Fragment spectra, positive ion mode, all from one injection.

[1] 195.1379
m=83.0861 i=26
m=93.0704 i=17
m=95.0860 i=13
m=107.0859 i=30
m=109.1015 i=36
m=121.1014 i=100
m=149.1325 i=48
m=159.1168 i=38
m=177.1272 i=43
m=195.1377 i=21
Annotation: Ion formula C12H19O2+; adduct and structure open. Estimated probability 1.00. Retention 9.6 min.
Fragment ions: 83.0861 = C6H11+; 93.0704 = C7H9+; 95.0860 = C7H11+; 107.0859 = C8H11+ loss of C4H8O2; 109.1015 = C8H13+ loss of C4H6O2; 121.1014 = C9H13+ loss of C3H6O2; 149.1325 = C11H17+ loss of CH2O2; 159.1168 = C12H15+ loss of 2 H2O; 177.1272 = C12H17O+ loss of H2O; 195.1377 = C12H19O2+ (precursor)

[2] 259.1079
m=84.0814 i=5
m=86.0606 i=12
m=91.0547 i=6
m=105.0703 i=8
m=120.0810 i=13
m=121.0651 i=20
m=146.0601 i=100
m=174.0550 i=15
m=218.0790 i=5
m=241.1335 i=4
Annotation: C14H15N2O3+; most likely C14H14N2O3 as [M+H]+. No structure assigned. Estimated probability 0.86. Retention 9.2 min.
Fragment ions: 84.0814 = C5H10N+; 86.0606 = C4H8NO+; 91.0547 = C7H7+; 105.0703 = C8H9+; 120.0810 = C8H10N+; 121.0651 = C8H9O+; 146.0601 = C9H8NO+; 174.0550 = C10H8NO2+ loss of C4H7NO

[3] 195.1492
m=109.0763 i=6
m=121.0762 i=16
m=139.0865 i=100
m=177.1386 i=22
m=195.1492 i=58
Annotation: Ion formula C11H19N2O+; adduct and structure open. Likely class: Diazines. Estimated probability 1.00. Retention 10.0 min.
Fragment ions: 109.0763 = C6H9N2+ loss of C5H10O; 121.0762 = C7H9N2+ loss of C4H10O; 139.0865 = C7H11N2O+ loss of C4H8; 177.1386 = C11H17N2+ loss of H2O; 195.1492 = C11H19N2O+ (precursor)

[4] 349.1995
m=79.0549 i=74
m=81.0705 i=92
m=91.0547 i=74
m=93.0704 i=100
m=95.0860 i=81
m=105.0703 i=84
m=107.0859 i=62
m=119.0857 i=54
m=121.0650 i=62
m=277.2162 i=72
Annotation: Formula only (level 4): C20H28O5, [M+H]+. Retention 9.6 min.
Fragment ions: 79.0549 = C6H7+; 81.0705 = C6H9+; 91.0547 = C7H7+; 93.0704 = C7H9+; 95.0860 = C7H11+; 105.0703 = C8H9+; 107.0859 = C8H11+; 119.0857 = C9H11+; 121.0650 = C8H9O+; 277.2162 = C18H29O2+ loss of C2O3

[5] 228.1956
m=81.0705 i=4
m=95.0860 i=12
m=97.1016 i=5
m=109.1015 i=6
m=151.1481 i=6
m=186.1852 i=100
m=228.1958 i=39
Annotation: C13H26NO2+; most likely C13H25NO2 as [M+H]+. No structure assigned. Estimated probability 0.96. Retention 10.0 min.
Fragment ions: 95.0860 = C7H11+; 97.1016 = C7H13+; 109.1015 = C8H13+; 151.1481 = C11H19+ loss of C2H7NO2; 186.1852 = C11H24NO+ loss of C2H2O; 228.1958 = C13H26NO2+ (precursor)
Chance of each structure for C13H25NO2 [M+H]+: N-(9-methyl-8-oxodecyl)acetamide, CC(=O)NCCCCCCCC(=O)C(C)C: 0.14; N-(10-oxoundecyl)acetamide, CC(=O)CCCCCCCCCNC(C)=O: 0.13; CCCC(O)CC1CCCC(CC(C)=O)N1: 0.12; N-(8-oxoundecyl)acetamide, CCCC(=O)CCCCCCCNC(C)=O: 0.04; other: 0.57

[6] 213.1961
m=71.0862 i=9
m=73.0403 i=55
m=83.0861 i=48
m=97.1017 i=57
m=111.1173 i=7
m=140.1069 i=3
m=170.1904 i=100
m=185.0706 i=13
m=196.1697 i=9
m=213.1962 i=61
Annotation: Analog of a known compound (CCCC1CCC2C(CCC(O)C2C)N1); mass difference +0.9952, +N -CH. That gives C12H24N2O ([M+H]+). The scaffold is a hypothesis. Retention 9.5 min.
Fragment ions: 71.0862 = C5H11+; 73.0403 = C2H5N2O+; 83.0861 = C6H11+; 97.1017 = C7H13+; 111.1173 = C8H15+; 170.1904 = C11H24N+ loss of HNCO; 213.1962 = C12H25N2O+ (precursor)

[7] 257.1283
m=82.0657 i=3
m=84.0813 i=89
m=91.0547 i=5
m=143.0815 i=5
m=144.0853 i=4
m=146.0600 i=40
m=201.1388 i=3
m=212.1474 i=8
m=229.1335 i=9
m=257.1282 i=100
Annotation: Ion formula C15H17N2O2+; adduct and structure open. Estimated probability 0.99. Retention 9.3 min.
Fragment ions: 84.0813 = C5H10N+; 91.0547 = C7H7+; 143.0815 = C6H11N2O2+; 146.0600 = C9H8NO+; 229.1335 = C14H17N2O+ loss of CO; 257.1282 = C15H17N2O2+ (precursor)

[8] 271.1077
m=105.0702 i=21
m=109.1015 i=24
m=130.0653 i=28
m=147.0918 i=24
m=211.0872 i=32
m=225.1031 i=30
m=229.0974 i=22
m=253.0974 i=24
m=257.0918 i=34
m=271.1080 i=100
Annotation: Ion formula C15H15N2O3+; adduct and structure open. Estimated probability 0.92. Retention 9.8 min.
Fragment ions: 105.0702 = C8H9+; 130.0653 = C9H8N+; 147.0918 = C9H11N2+; 211.0872 = C13H11N2O+ loss of C2H4O2; 225.1031 = C14H13N2O+ loss of CH2O2; 229.0974 = C13H13N2O2+ loss of C2H2O; 253.0974 = C15H13N2O2+ loss of H2O; 257.0918 = C14H13N2O3+ loss of CH2; 271.1080 = C15H15N2O3+ (precursor)

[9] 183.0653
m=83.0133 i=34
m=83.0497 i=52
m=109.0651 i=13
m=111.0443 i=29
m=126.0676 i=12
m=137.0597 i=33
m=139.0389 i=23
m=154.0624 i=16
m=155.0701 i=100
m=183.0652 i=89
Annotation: C9H11O4+; most likely C9H10O4 as [M+H]+. No structure assigned. Estimated probability 0.96. Retention 9.2 min.
Fragment ions: 83.0133 = C4H3O2+; 83.0497 = C5H7O+; 109.0651 = C7H9O+ loss of C2H2O3; 111.0443 = C6H7O2+ loss of C3H4O2; 137.0597 = C8H9O2+ loss of CH2O2; 139.0389 = C7H7O3+ loss of C2H4O; 154.0624 = C8H10O3+•; 155.0701 = C8H11O3+ loss of CO; 183.0652 = C9H11O4+ (precursor)

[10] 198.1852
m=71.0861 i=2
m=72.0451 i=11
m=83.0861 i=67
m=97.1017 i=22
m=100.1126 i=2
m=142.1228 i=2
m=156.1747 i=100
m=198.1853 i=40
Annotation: C12H24NO+; most likely C12H23NO as [M+H]+. No structure assigned. Estimated probability 0.87. Retention 9.4 min.
Fragment ions: 72.0451 = C3H6NO+; 83.0861 = C6H11+; 97.1017 = C7H13+; 156.1747 = C10H22N+ loss of C2H2O; 198.1853 = C12H24NO+ (precursor)

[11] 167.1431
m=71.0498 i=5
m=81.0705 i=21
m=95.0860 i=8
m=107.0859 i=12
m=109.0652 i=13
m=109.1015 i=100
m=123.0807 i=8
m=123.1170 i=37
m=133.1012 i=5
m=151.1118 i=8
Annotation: Ion formula C11H19O+; adduct and structure open. Estimated probability 1.00. Retention 9.9 min.
Fragment ions: 71.0498 = C4H7O+ loss of C7H12; 81.0705 = C6H9+ loss of C5H10O; 95.0860 = C7H11+ loss of C4H8O; 107.0859 = C8H11+ loss of C3H8O; 109.0652 = C7H9O+ loss of C4H10; 109.1015 = C8H13+ loss of C3H6O; 123.0807 = C8H11O+ loss of C3H8; 123.1170 = C9H15+ loss of C2H4O; 133.1012 = C10H13+ loss of CH6O; 151.1118 = C10H15O+ loss of CH4

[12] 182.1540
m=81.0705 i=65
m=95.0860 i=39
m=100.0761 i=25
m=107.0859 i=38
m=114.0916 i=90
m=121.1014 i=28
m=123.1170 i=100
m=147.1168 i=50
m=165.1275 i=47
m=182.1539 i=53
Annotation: Ion formula C11H20NO+; adduct and structure open. Estimated probability 0.99. Retention 9.5 min.
Fragment ions: 81.0705 = C6H9+; 95.0860 = C7H11+ loss of C4H9NO; 100.0761 = C5H10NO+ loss of C6H10; 107.0859 = C8H11+ loss of C3H9NO; 114.0916 = C6H12NO+ loss of C5H8; 121.1014 = C9H13+ loss of C2H7NO; 123.1170 = C9H15+ loss of C2H5NO; 147.1168 = C11H15+ loss of H2O + NH3; 165.1275 = C11H17O+ loss of NH3; 182.1539 = C11H20NO+ (precursor)

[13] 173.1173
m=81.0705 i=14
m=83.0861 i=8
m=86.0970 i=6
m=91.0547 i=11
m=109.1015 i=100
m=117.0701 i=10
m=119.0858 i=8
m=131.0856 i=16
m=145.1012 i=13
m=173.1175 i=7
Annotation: Ion formula C9H17O3+; adduct and structure open. Estimated probability 1.00. Retention 9.9 min.
Fragment ions: 81.0705 = C6H9+ loss of C3H8O3; 83.0861 = C6H11+ loss of C3H6O3; 91.0547 = C7H7+ loss of C2H10O3; 109.1015 = C8H13+ loss of CH2O2 + H2O; 119.0858 = C9H11+ loss of 3 H2O; 173.1175 = C9H17O3+ (precursor)

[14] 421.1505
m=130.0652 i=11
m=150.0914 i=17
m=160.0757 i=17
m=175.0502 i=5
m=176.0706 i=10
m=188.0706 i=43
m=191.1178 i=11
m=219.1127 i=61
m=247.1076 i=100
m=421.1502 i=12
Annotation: [M+H]+ of C22H20N4O5; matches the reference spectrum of CN1C(=O)C(Cc2c[nH]c3cccc([N+](=O)[O-])c23)N(C)C(=O)C1=Cc1cccc(O)c1. A positional isomer or stereoisomer could give the same spectrum. Retention 9.5 min.
Fragment ions: 130.0652 = C9H8N+ indolylmethyl (quinolinium); 150.0914 = C9H12NO+; 160.0757 = C10H10NO+; 175.0502 = C9H7N2O2+ (*Cc1c[nH]c2cccc([N+](=O)[O-])c12); 176.0706 = C10H10NO2+; 188.0706 = C11H10NO2+; 191.1178 = C11H15N2O+; 219.1127 = C12H15N2O2+; 247.1076 = C13H15N2O3+ (*C1C(=O)N(C)C(=Cc2cccc(O)c2)C(=O)N1C); 421.1502 = C22H21N4O5+ (precursor)

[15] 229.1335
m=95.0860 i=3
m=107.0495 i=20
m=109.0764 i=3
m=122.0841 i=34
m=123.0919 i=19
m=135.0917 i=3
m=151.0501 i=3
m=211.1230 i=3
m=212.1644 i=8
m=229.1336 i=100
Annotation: C14H17N2O+; most likely C14H16N2O as [M+H]+. No structure assigned. Estimated probability 0.95. Retention 9.7 min.
Fragment ions: 95.0860 = C7H11+; 107.0495 = C7H7O+; 109.0764 = C6H9N2+; 122.0841 = C7H10N2+•; 123.0919 = C7H11N2+; 135.0917 = C8H11N2+ loss of C6H6O; 211.1230 = C14H15N2+ loss of H2O; 229.1336 = C14H17N2O+ (precursor)

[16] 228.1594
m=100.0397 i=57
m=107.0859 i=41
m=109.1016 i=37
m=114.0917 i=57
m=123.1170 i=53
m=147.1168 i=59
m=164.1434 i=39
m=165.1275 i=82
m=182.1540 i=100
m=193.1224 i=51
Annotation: Ion formula C12H22NO3+; adduct and structure open. Estimated probability 1.00. Retention 9.5 min.
Fragment ions: 100.0397 = C4H6NO2+; 107.0859 = C8H11+; 109.1016 = C8H13+; 114.0917 = C6H12NO+; 123.1170 = C9H15+; 147.1168 = C11H15+ loss of CH7NO3; 164.1434 = C11H18N+ loss of CH2O2 + H2O; 165.1275 = C11H17O+ loss of CH5NO2; 182.1540 = C11H20NO+ loss of CH2O2; 193.1224 = C12H17O2+ loss of H2O + NH3

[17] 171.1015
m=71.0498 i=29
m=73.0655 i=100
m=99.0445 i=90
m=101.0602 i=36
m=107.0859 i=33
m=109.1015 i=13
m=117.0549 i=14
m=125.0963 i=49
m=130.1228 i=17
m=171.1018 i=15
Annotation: Ion formula C9H15O3+; adduct and structure open. Estimated probability 0.99. Retention 9.4 min.
Fragment ions: 71.0498 = C4H7O+; 73.0655 = C4H9O+ loss of C5H6O2; 99.0445 = C5H7O2+ loss of C4H8O; 101.0602 = C5H9O2+ loss of C4H6O; 107.0859 = C8H11+ loss of CH2O2 + H2O; 109.1015 = C8H13+ loss of CH2O3; 117.0549 = C5H9O3+ loss of C4H6; 125.0963 = C8H13O+ loss of CH2O2; 171.1018 = C9H15O3+ (precursor)

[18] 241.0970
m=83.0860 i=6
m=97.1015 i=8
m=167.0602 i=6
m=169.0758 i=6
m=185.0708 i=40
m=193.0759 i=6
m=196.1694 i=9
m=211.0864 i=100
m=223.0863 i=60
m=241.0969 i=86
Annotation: C14H13N2O2+; most likely C14H12N2O2 as [M+H]+. No structure assigned. Estimated probability 0.98. Retention 9.9 min.
Fragment ions: 167.0602 = C11H7N2+ loss of C3H6O2; 169.0758 = C11H9N2+ loss of C3H4O2; 185.0708 = C11H9N2O+ loss of C3H4O; 193.0759 = C13H9N2+ loss of CH4O2; 211.0864 = C13H11N2O+ loss of CH2O; 223.0863 = C14H11N2O+ loss of H2O; 241.0969 = C14H13N2O2+ (precursor)
Chance of each structure for C14H12N2O2 [M+H]+: 3-hydroxy-1-(9H-pyrido[3,4-b]indol-1-yl)propan-1-one, O=C(CCO)c1nccc2c1[nH]c1ccccc12 (in silico): 0.21; other: 0.79

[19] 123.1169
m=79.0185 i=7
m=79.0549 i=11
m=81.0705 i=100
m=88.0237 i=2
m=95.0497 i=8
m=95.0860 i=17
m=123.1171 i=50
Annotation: Ion formula C9H15+; adduct and structure open. Estimated probability 1.00. Retention 9.6 min.
Fragment ions: 79.0549 = C6H7+ loss of C3H8; 81.0705 = C6H9+ loss of C3H6; 95.0860 = C7H11+ loss of C2H4; 123.1171 = C9H15+ (precursor)

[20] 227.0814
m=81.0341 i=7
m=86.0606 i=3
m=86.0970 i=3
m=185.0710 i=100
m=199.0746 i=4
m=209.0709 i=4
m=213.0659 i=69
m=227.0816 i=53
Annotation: C13H11N2O2+; most likely C13H10N2O2 as [M+H]+. No structure assigned. Estimated probability 0.98. Retention 9.2 min.
Fragment ions: 81.0341 = C5H5O+; 185.0710 = C11H9N2O+ loss of C2H2O; 209.0709 = C13H9N2O+ loss of H2O; 213.0659 = C12H9N2O2+ loss of CH2; 227.0816 = C13H11N2O2+ (precursor)
Chance of each structure for C13H10N2O2 [M+H]+: methyl 9H-pyrido[3,4-b]indole-3-carboxylate, COC(=O)c1cc2c(cn1)[nH]c1ccccc12: 0.30; COC(=O)c1nccc2c1[nH]c1ccccc12: 0.22; other: 0.48

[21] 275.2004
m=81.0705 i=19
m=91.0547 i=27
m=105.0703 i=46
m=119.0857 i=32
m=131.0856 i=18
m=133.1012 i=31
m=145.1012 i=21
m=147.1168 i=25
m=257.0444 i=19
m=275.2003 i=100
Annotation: Ion formula C18H27O2+; adduct and structure open. Estimated probability 1.00. Retention 9.7 min.
Fragment ions: 81.0705 = C6H9+; 91.0547 = C7H7+; 105.0703 = C8H9+; 119.0857 = C9H11+; 131.0856 = C10H11+; 133.1012 = C10H13+; 145.1012 = C11H13+; 147.1168 = C11H15+; 275.2003 = C18H27O2+ (precursor)

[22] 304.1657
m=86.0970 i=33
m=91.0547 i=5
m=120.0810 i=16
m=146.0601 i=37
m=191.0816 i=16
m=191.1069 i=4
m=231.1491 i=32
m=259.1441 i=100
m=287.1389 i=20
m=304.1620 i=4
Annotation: C16H22N3O3+; most likely C16H21N3O3 as [M+H]+. No structure assigned. Estimated probability 0.96. Retention 9.7 min.
Fragment ions: 86.0970 = C5H12N+; 91.0547 = C7H7+; 120.0810 = C8H10N+; 146.0601 = C9H8NO+; 191.0816 = C10H11N2O2+; 231.1491 = C14H19N2O+ loss of C2H3NO2; 259.1441 = C15H19N2O2+ loss of CH3NO; 287.1389 = C16H19N2O3+ loss of NH3

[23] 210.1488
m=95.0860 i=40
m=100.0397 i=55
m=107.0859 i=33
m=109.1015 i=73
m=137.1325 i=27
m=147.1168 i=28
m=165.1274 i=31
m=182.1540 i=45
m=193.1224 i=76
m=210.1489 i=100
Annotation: Ion formula C12H20NO2+; adduct and structure open. Estimated probability 0.93. Retention 9.5 min.
Fragment ions: 95.0860 = C7H11+; 100.0397 = C4H6NO2+; 107.0859 = C8H11+; 109.1015 = C8H13+; 137.1325 = C10H17+ loss of C2H3NO2; 147.1168 = C11H15+ loss of CH5NO2; 165.1274 = C11H17O+ loss of CH3NO; 182.1540 = C11H20NO+ loss of CO; 193.1224 = C12H17O2+ loss of NH3; 210.1489 = C12H20NO2+ (precursor)

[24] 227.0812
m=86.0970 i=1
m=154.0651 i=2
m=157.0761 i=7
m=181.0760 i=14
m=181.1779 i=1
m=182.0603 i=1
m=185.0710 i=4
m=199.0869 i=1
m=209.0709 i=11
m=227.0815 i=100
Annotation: C13H11N2O2+; most likely C13H10N2O2 as [M+H]+. No structure assigned. Estimated probability 0.95. Retention 10.0 min.
Fragment ions: 154.0651 = C11H8N+ loss of C2H3NO2; 157.0761 = C10H9N2+ loss of C3H2O2; 181.0760 = C12H9N2+ loss of CH2O2; 182.0603 = C12H8NO+ loss of CH3NO; 185.0710 = C11H9N2O+ loss of C2H2O; 199.0869 = C12H11N2O+ loss of CO; 209.0709 = C13H9N2O+ loss of H2O; 227.0815 = C13H11N2O2+ (precursor)
Chance of each structure for C13H10N2O2 [M+H]+: Sphecoline G, CC(=O)c1nc(O)cc2c1[nH]c1ccccc12: 0.07; 9-aminoacridine-1,3-diol, Nc1c2ccccc2nc2cc(O)cc(O)c12: 0.05; other: 0.88

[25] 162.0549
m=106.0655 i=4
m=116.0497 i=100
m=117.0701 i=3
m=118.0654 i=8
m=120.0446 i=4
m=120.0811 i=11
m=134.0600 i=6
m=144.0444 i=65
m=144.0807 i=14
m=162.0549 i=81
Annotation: C9H8NO2+; most likely C9H7NO2 as [M+H]+. No structure assigned. Estimated probability 0.95. Retention 9.6 min.
Fragment ions: 106.0655 = C7H8N+ loss of C2O2; 116.0497 = C8H6N+ loss of CH2O2; 118.0654 = C8H8N+ loss of CO2; 120.0446 = C7H6NO+ loss of C2H2O; 134.0600 = C8H8NO+ loss of CO; 144.0444 = C9H6NO+ loss of H2O; 162.0549 = C9H8NO2+ (precursor)
Chance of each structure for C9H7NO2 [M+H]+: 2,4-Quinolinediol, Oc1cc(O)c2ccccc2n1: 0.25; 3-(hydroxymethyl)indol-2-one, O=C1N=c2ccccc2=C1CO: 0.04; other: 0.71

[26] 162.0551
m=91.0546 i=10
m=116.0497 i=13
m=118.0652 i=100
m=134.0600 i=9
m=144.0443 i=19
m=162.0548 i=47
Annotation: Putatively Indole-3-carboxylic acid (C9H7NO2, [M+H]+): O=C(O)c1c[nH]c2ccccc12. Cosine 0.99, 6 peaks. Retention 9.1 min.
Fragment ions: 91.0546 = C7H7+ loss of C2HNO2; 116.0497 = C8H6N+ loss of CH2O2; 118.0652 = C8H8N+ loss of CO2; 134.0600 = C8H8NO+ loss of CO; 144.0443 = C9H6NO+ loss of H2O; 162.0548 = C9H8NO2+ (precursor)

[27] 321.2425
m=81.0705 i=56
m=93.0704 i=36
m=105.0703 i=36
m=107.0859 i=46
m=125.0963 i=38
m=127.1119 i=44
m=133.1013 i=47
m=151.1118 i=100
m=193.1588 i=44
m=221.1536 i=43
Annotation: Formula C20H32O3 ([M+H]+), rings plus double bonds: 5. No structure assigned. Retention 9.9 min.
Fragment ions: 81.0705 = C6H9+; 93.0704 = C7H9+; 105.0703 = C8H9+; 107.0859 = C8H11+; 125.0963 = C8H13O+; 127.1119 = C8H15O+; 133.1013 = C10H13+; 151.1118 = C10H15O+; 193.1588 = C13H21O+; 221.1536 = C14H21O2+

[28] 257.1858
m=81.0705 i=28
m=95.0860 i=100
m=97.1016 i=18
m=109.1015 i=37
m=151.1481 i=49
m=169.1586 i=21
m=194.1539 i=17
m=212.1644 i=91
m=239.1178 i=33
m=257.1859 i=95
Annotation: C13H25N2O3+; most likely C13H24N2O3 as [M+H]+. No structure assigned. Estimated probability 0.95. Retention 9.8 min.
Fragment ions: 81.0705 = C6H9+; 95.0860 = C7H11+; 97.1016 = C7H13+; 109.1015 = C8H13+; 151.1481 = C11H19+; 169.1586 = C11H21O+ loss of C2H4N2O2; 194.1539 = C12H20NO+ loss of CH5NO2; 212.1644 = C12H22NO2+ loss of CH3NO; 257.1859 = C13H25N2O3+ (precursor)

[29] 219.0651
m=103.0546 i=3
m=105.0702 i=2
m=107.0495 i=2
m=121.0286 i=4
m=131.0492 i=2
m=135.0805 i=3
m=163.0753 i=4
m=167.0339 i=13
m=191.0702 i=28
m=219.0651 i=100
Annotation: Ion formula C12H11O4+; adduct and structure open. Estimated probability 1.00. Retention 9.8 min.
Fragment ions: 103.0546 = C8H7+; 105.0702 = C8H9+; 107.0495 = C7H7O+; 121.0286 = C7H5O2+ loss of C5H6O2; 131.0492 = C9H7O+ loss of C3H4O3; 135.0805 = C9H11O+ loss of C3O3; 163.0753 = C10H11O2+ loss of C2O2; 167.0339 = C8H7O4+ loss of C4H4; 191.0702 = C11H11O3+ loss of CO; 219.0651 = C12H11O4+ (precursor)

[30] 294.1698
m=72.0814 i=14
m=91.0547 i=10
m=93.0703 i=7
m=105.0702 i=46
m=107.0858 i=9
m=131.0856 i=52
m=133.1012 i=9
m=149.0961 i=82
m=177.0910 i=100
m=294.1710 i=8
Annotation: Level 3: related to the [M+H]+ ion of C-7-methyl substituted CFA-Ile, CCC(C)C(NC(=O)C1=CC(C)CC2C(=O)CCC12)C(=O)O, with -CH2 (-14.0157 Da). Likely C16H23NO4, observed as [M+H]+. Suggests one CH2 fewer (demethylated form or lower homolog). Retention 9.9 min.
Fragment ions: 72.0814 = C4H10N+; 91.0547 = C7H7+; 93.0703 = C7H9+; 105.0702 = C8H9+; 107.0858 = C8H11+; 131.0856 = C10H11+; 133.1012 = C10H13+; 149.0961 = C10H13O+; 177.0910 = C11H13O2+; 294.1710 = C16H24NO4+ (precursor)

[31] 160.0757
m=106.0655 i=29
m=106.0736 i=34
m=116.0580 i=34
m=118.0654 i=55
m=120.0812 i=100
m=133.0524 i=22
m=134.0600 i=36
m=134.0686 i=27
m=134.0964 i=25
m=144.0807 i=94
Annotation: Ion formula C10H10NO+; adduct and structure open. Estimated probability 0.98. Retention 9.8 min.
Fragment ions: 106.0655 = C7H8N+ loss of C3H2O; 118.0654 = C8H8N+ loss of C2H2O; 133.0524 = C8H7NO+•; 134.0600 = C8H8NO+ loss of C2H2

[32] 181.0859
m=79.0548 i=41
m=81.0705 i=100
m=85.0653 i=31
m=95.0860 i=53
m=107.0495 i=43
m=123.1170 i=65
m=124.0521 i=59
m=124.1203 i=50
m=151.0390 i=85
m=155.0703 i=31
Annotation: Ion formula C10H13O3+; adduct and structure open. Estimated probability 1.00. Retention 9.4 min.
Fragment ions: 79.0548 = C6H7+; 81.0705 = C6H9+; 85.0653 = C5H9O+ loss of C5H4O2; 95.0860 = C7H11+ loss of C3H2O3; 107.0495 = C7H7O+ loss of C3H6O2; 124.0521 = C7H8O2+•; 151.0390 = C8H7O3+ loss of C2H6; 155.0703 = C8H11O3+ loss of C2H2

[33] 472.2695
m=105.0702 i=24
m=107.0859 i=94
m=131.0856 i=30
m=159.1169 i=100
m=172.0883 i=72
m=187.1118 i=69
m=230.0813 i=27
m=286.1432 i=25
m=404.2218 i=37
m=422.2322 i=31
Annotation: Ion formula C27H38NO6+; adduct and structure open. Estimated probability 0.97. Retention 9.5 min.
Fragment ions: 105.0702 = C8H9+; 107.0859 = C8H11+; 131.0856 = C10H11+; 159.1169 = C12H15+; 172.0883 = C12H12O+•; 187.1118 = C13H15O+; 230.0813 = C13H12NO3+; 286.1432 = C17H20NO3+; 404.2218 = C26H30NO3+ loss of CH8O3; 422.2322 = C26H32NO4+ loss of CH6O2

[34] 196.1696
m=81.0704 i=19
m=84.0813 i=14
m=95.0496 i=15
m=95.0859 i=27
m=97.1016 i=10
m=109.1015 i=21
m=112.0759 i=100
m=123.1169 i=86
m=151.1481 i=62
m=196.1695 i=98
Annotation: Ion formula C12H22NO+; adduct and structure open. Estimated probability 1.00. Retention 9.5 min.
Fragment ions: 81.0704 = C6H9+; 84.0813 = C5H10N+; 95.0496 = C6H7O+; 95.0859 = C7H11+; 97.1016 = C7H13+ loss of C5H9NO; 109.1015 = C8H13+ loss of C4H9NO; 112.0759 = C6H10NO+ loss of C6H12; 123.1169 = C9H15+ loss of C3H7NO; 151.1481 = C11H19+ loss of CH3NO; 196.1695 = C12H22NO+ (precursor)

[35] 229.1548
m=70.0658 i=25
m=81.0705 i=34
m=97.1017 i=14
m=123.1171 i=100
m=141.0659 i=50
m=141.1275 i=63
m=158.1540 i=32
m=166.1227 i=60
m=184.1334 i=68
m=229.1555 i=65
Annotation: Best ion formula, uncertain: C11H21N2O3+. Estimated probability 0.86. Retention 9.1 min.
Fragment ions: 70.0658 = C4H8N+; 81.0705 = C6H9+; 97.1017 = C7H13+; 123.1171 = C9H15+; 141.0659 = C6H9N2O2+ loss of C5H12O; 141.1275 = C9H17O+ loss of C2H4N2O2; 158.1540 = C9H20NO+ loss of C2HNO2; 166.1227 = C10H16NO+ loss of CH5NO2; 184.1334 = C10H18NO2+ loss of CH3NO; 229.1555 = C11H21N2O3+ (precursor)

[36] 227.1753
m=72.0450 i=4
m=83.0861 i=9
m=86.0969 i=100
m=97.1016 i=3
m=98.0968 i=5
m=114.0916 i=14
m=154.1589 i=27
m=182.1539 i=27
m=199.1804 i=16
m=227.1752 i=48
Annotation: Ion formula C12H23N2O2+; adduct and structure open. Likely class: Carboxylic acids and derivatives. Estimated probability 1.00. Retention 9.4 min.
Fragment ions: 83.0861 = C6H11+; 86.0969 = C5H12N+; 98.0968 = C6H12N+; 114.0916 = C6H12NO+; 154.1589 = C10H20N+ loss of C2H3NO2; 182.1539 = C11H20NO+ loss of CH3NO; 199.1804 = C11H23N2O+ loss of CO; 227.1752 = C12H23N2O2+ (precursor)

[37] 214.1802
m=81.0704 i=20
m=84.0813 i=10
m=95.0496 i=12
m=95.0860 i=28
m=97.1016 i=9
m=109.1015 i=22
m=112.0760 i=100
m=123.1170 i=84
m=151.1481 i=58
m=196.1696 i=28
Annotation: Ion formula C12H24NO2+; adduct and structure open. Estimated probability 0.98. Retention 9.6 min.
Fragment ions: 81.0704 = C6H9+; 84.0813 = C5H10N+; 95.0496 = C6H7O+; 95.0860 = C7H11+; 97.1016 = C7H13+; 109.1015 = C8H13+; 112.0760 = C6H10NO+; 123.1170 = C9H15+ loss of C3H9NO2; 151.1481 = C11H19+ loss of CH5NO2; 196.1696 = C12H22NO+ loss of H2O

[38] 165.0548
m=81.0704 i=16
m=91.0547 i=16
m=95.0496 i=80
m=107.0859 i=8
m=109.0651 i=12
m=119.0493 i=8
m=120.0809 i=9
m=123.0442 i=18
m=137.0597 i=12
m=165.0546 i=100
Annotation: Formula only (level 4): ion C9H9O3+; adduct uncertain. Retention 9.4 min.
Fragment ions: 81.0704 = C6H9+ loss of C3O3; 91.0547 = C7H7+ loss of C2H2O3; 95.0496 = C6H7O+ loss of C3H2O2; 109.0651 = C7H9O+ loss of C2O2; 119.0493 = C8H7O+ loss of CH2O2; 123.0442 = C7H7O2+ loss of C2H2O; 137.0597 = C8H9O2+ loss of CO; 165.0546 = C9H9O3+ (precursor)

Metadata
Instrument: Q Exactive
Run details: run type: medium control; medium: modified maltose-yeast extract-malt extract agar
Dataset: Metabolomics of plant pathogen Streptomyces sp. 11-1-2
